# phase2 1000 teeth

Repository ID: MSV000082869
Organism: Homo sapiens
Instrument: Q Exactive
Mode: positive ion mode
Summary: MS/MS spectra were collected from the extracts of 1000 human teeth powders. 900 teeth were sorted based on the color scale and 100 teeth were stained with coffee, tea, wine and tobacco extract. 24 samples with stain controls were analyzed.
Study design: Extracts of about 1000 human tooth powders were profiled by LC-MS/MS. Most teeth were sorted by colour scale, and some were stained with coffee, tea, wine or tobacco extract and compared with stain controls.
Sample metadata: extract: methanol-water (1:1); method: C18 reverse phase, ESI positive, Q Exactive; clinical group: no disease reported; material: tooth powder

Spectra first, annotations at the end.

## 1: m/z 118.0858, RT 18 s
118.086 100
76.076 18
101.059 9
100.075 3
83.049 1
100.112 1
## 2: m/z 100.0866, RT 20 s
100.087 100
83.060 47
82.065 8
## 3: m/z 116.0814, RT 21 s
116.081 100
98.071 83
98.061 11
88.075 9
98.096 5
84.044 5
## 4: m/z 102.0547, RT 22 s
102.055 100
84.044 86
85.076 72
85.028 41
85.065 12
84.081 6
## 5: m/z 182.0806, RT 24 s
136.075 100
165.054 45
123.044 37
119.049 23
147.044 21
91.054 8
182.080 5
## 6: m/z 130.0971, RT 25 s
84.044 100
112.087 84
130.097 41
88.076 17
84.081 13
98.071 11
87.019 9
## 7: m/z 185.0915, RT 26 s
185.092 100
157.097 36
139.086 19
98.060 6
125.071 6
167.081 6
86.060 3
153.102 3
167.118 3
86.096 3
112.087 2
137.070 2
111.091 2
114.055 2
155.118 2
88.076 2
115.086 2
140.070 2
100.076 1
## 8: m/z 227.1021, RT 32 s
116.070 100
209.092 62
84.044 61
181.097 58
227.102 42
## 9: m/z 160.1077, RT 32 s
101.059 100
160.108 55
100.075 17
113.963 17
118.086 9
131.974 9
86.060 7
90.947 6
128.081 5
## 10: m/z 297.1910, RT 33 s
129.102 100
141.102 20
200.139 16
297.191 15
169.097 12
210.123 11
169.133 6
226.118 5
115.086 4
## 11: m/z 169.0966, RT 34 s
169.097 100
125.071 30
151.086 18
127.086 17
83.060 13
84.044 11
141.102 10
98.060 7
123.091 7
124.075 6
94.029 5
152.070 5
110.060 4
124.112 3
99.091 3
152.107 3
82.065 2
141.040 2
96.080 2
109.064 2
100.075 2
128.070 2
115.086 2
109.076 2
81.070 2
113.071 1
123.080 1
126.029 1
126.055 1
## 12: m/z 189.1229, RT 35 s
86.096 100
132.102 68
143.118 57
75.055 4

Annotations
1 (118.0858): Composition C5H12NO2+; not identified further. Confidence 1.00.
Peak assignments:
  76.076 = C3H10NO+ loss of C2H2O
  83.049 = C5H7O+ loss of H2O + NH3
  100.075 = C5H10NO+ loss of H2O
  101.059 = C5H9O2+ loss of NH3
  118.086 = C5H12NO2+ (precursor)
2 (100.0866): Ion C4H10N3+, likely [M+H]+ of C4H9N3; structure open.
Peak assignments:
  83.060 = C4H7N2+ loss of NH3
  100.087 = C4H10N3+ (precursor)
3 (116.0814): Ion C4H10N3O+, likely [M+H]+ of C4H9N3O; structure open.
Peak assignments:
  98.071 = C4H8N3+ loss of H2O
  116.081 = C4H10N3O+ (precursor)
Possible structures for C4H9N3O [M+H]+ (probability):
  2-amino-1,4,5,6-tetrahydropyrimidin-6-ol, NC1=NCCC(O)N1 (0.09)
  2-amino-1-methyl-4,5-dihydroimidazol-4-ol, CN1CC(O)N=C1N (0.03)
  not listed (0.88)
4 (102.0547): Ion C4H8NO2+, likely [M+H]+ of C4H7NO2; structure open. Confidence 0.92.
Peak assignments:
  84.044 = C4H6NO+ loss of H2O
  85.028 = C4H5O2+ loss of NH3
  102.055 = C4H8NO2+ (precursor)
Possible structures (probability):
  4-aminobut-2-enoic acid, NCC=CC(=O)O as [M+H]+ (0.08)
  .gamma.-Amino-.beta.-hydroxybutyric acid, NCC(O)CC(=O)O as [M+H-H2O]+ (0.06)
  2-aminocyclopropane-1-carboxylic acid, NC1CC1C(=O)O as [M+H]+ (0.04)
  not listed (0.82)
5 (182.0806): C9H11NO3, seen as [M+H]+. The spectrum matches Tyrosine, NC(Cc1ccc(O)cc1)C(=O)O (MSI level 2).
Peak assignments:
  91.054 = C7H7+ loss of C2H5NO3
  119.049 = C8H7O+ loss of CH5NO2
  123.044 = C7H7O2+ loss of C2H5NO
  136.075 = C8H10NO+ loss of CH2O2
  147.044 = C9H7O2+ loss of H2O + NH3
  165.054 = C9H9O3+ loss of NH3
  182.080 = C9H12NO3+ (precursor)
6 (130.0971): Composition C5H12N3O+; not identified further. Confidence 1.00.
Peak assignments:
  84.044 = C4H6NO+ loss of CH6N2
  88.076 = C4H10NO+ loss of CH2N2
  98.071 = C4H8N3+ loss of CH4O
  112.087 = C5H10N3+ loss of H2O
  130.097 = C5H12N3O+ (precursor)
Possible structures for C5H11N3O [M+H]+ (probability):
  2-hydroxypyrrolidine-1-carboximidamide, N=C(N)N1CCCC1O (0.06)
  4-guanidinobutanal, N=C(N)NCCCC=O (0.05)
  not listed (0.89)
7 (185.0915): Composition C8H13N2O3+; not identified further. Confidence 0.99.
Peak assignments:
  86.060 = C4H8NO+ loss of C4H5NO2
  86.096 = C5H12N+ loss of C3HNO3
  88.076 = C4H10NO+ loss of C4H3NO2
  98.060 = C5H8NO+ loss of C3H5NO2
  100.076 = C5H10NO+ loss of C3H3NO2
  111.091 = C6H11N2+ loss of C2H2O3
  114.055 = C5H8NO2+ loss of C3H5NO
  115.086 = C5H11N2O+ loss of C3H2O2
  125.071 = C6H9N2O+ loss of C2H4O2
  137.070 = C7H9N2O+ loss of CH4O2
  139.086 = C7H11N2O+ loss of CH2O2
  140.070 = C7H10NO2+ loss of CH3NO
  157.097 = C7H13N2O2+ loss of CO
  167.081 = C8H11N2O2+ loss of H2O
  185.092 = C8H13N2O3+ (precursor)
8 (227.1021): [M+H]+ of C10H14N2O4. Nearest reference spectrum PyroGlu-Pro, O=C1CCC(C(=O)N2CCCC2C(=O)O)N1; the fit is partial, so an isomer is as likely. Class: Carboxylic acids and derivatives.
Peak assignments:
  84.044 = C4H6NO+
  116.070 = C5H10NO2+
  181.097 = C9H13N2O2+ loss of CH2O2
  209.092 = C10H13N2O3+ loss of H2O
  227.102 = C10H15N2O4+ (precursor)
9 (160.1077): Ion C6H14N3O2+, likely [M+H]+ of C6H13N3O2; structure open. Class: Carboxylic acids and derivatives. Confidence 1.00.
Peak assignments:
  86.060 = C4H8NO+ loss of C2H6N2O
  100.075 = C5H10NO+ loss of CH4N2O
  101.059 = C5H9O2+ loss of CH5N3
  118.086 = C5H12NO2+ loss of CH2N2
  128.081 = C5H10N3O+ loss of CH4O
  160.108 = C6H14N3O2+ (precursor)
Possible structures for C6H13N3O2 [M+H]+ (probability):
  Guanidinobutyric acid methyl ester, COC(=O)CCCNC(=N)N (0.38)
  delta-guanidinovaleric acid, N=C(N)NCCCCC(=O)O (0.07)
  not listed (0.55)
10 (297.1910): Tentative composition C14H25N4O3+. Class: Carboxylic acids and derivatives. Confidence 0.86.
Peak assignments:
  115.086 = C5H11N2O+
  129.102 = C6H13N2O+
  141.102 = C7H13N2O+
  169.097 = C8H13N2O2+
  169.133 = C9H17N2O+
  200.139 = C9H18N3O2+ loss of C5H7NO
  210.123 = C10H16N3O2+ loss of C4H9NO
  226.118 = C10H16N3O3+ loss of C4H9N
  297.191 = C14H25N4O3+ (precursor)
Possible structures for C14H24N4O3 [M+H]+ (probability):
  CC1NC(=O)C(CCCCN)NC(=O)C2CCCN2C1=O (0.09)
  CC1NC(=O)C2CCCN2C(=O)C(CCCN)N(C)C1=O (in silico) (0.05)
  CC1NC(=O)C2CCCN2C(=O)C(CCCCN)NC1=O (in silico) (0.04)
  not listed (0.82)
11 (169.0966): Composition C8H13N2O2+; not identified further.
Peak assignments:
  81.070 = C6H9+ loss of C2H4N2O2
  82.065 = C5H8N+ loss of C3H5NO2
  83.060 = C4H7N2+ loss of C4H6O2
  84.044 = C4H6NO+ loss of C4H7NO
  94.029 = C5H4NO+ loss of C3H9NO
  96.080 = C6H10N+ loss of C2H3NO2
  98.060 = C5H8NO+ loss of C3H5NO
  99.091 = C5H11N2+ loss of C3H2O2
  100.075 = C5H10NO+ loss of C3H3NO
  109.064 = C7H9O+ loss of CH4N2O
  109.076 = C6H9N2+ loss of C2H4O2
  110.060 = C6H8NO+ loss of C2H5NO
  113.071 = C5H9N2O+ loss of C3H4O
  115.086 = C5H11N2O+ loss of C3H2O
  123.091 = C7H11N2+ loss of CH2O2
  124.075 = C7H10NO+ loss of CH3NO
  125.071 = C6H9N2O+ loss of C2H4O
  126.055 = C6H8NO2+ loss of C2H5N
  127.086 = C6H11N2O+ loss of C2H2O
  128.070 = C6H10NO2+ loss of C2H3N
  141.102 = C7H13N2O+ loss of CO
  151.086 = C8H11N2O+ loss of H2O
  152.070 = C8H10NO2+ loss of NH3
  169.097 = C8H13N2O2+ (precursor)
12 (189.1229): Ion C8H17N2O3+, likely [M+H]+ of C8H16N2O3; structure open. Confidence 0.98.
Peak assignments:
  75.055 = C2H7N2O+
  86.096 = C5H12N+
  132.102 = C6H14NO2+ loss of C2H3NO
  143.118 = C7H15N2O+ loss of CH2O2
Possible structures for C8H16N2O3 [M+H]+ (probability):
  Gly-Ile, CCC(C)C(NC(=O)CN)C(=O)O (0.16)
  Gly-Leu, CC(C)CC(NC(=O)CN)C(=O)O (0.12)
  not listed (0.72)
